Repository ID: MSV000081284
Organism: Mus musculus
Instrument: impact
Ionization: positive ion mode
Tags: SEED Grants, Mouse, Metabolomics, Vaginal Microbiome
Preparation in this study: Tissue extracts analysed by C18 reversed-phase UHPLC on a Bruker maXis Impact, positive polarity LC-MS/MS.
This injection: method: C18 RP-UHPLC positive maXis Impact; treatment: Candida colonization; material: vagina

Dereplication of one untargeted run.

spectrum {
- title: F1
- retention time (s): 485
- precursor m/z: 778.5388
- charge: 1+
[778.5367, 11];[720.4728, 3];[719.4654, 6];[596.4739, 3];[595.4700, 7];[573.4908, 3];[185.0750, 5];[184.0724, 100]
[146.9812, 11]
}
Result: [M+H]+ of PC 36:6, C44H76NO8P.
Peak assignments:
  778.5367 C44H77NO8P+ precursor
  719.4654 C41H68O8P+ (C3H9N lost)

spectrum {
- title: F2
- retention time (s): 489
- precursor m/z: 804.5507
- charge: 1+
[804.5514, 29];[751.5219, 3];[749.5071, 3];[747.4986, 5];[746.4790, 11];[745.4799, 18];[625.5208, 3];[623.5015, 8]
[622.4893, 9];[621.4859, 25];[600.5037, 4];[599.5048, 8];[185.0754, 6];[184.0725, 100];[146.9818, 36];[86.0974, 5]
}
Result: Composition C44H80NNaO8P+; not identified further. Likely class: Glycerophospholipids.
Peak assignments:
  804.5514 C44H80NNaO8P+ precursor
  745.4799 C41H71NaO8P+ (C3H9N lost)
  599.5048 C39H67O4+
  146.9818 C2H5NaO4P+
  86.0974 C5H12N+

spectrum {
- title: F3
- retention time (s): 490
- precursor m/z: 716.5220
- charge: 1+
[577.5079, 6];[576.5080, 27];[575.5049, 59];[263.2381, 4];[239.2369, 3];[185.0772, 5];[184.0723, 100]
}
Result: Composition C39H75NO8P+; not identified further.
Peak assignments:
  575.5049 C37H67O4+

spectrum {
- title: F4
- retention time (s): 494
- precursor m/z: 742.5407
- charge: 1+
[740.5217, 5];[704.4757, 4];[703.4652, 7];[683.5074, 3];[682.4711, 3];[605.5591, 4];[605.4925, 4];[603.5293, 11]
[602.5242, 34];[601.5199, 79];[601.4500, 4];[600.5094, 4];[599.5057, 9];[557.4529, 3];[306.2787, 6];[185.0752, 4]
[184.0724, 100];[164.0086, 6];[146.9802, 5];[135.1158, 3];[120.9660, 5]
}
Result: Composition C41H77NO8P+; not identified further. Likely class: Glycerophospholipids.
Peak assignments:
  601.5199 C39H69O4+
  599.5057 C39H67O4+
  306.2787 C20H36NO+

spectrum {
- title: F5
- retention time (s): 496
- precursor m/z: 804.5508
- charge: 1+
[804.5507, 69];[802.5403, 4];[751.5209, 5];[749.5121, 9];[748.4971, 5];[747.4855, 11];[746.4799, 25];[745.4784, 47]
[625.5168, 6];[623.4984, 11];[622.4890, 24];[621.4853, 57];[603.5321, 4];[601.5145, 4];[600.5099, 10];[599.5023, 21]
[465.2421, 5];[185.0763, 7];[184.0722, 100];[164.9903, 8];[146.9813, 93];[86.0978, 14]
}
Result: Composition C44H80NNaO8P+; not identified further. Likely class: Glycerophospholipids.
Peak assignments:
  804.5507 C44H80NNaO8P+ precursor
  751.5209 C41H77NaO8P+ (C3H3N lost)
  745.4784 C41H71NaO8P+ (C3H9N lost)
  465.2421 C25H38O6P+
  146.9813 C2H5NaO4P+

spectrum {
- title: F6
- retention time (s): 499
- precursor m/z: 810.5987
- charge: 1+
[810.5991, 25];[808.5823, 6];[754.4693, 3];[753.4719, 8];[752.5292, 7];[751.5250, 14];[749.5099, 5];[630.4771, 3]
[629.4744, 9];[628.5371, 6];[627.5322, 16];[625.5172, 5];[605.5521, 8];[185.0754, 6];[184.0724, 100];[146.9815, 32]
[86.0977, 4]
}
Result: Composition C44H86NNaO8P+; not identified further. Likely class: Glycerophospholipids.
Peak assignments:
  810.5991 C44H86NNaO8P+ precursor
  751.5250 C41H77NaO8P+ (C3H9N lost)
  605.5521 C39H73O4+
  146.9815 C2H5NaO4P+

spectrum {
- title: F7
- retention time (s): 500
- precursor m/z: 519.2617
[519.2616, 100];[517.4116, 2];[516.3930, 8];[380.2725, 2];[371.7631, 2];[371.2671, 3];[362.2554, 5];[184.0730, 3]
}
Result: Unknown.

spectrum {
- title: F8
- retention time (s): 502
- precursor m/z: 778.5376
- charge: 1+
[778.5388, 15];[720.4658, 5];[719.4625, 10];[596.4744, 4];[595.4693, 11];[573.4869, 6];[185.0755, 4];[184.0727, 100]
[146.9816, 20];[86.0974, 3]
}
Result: [M+H]+ of PC 36:6, C44H76NO8P.
Peak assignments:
  778.5388 C44H77NO8P+ precursor
  719.4625 C41H68O8P+ (C3H9N lost)
  573.4869 C37H65O4+
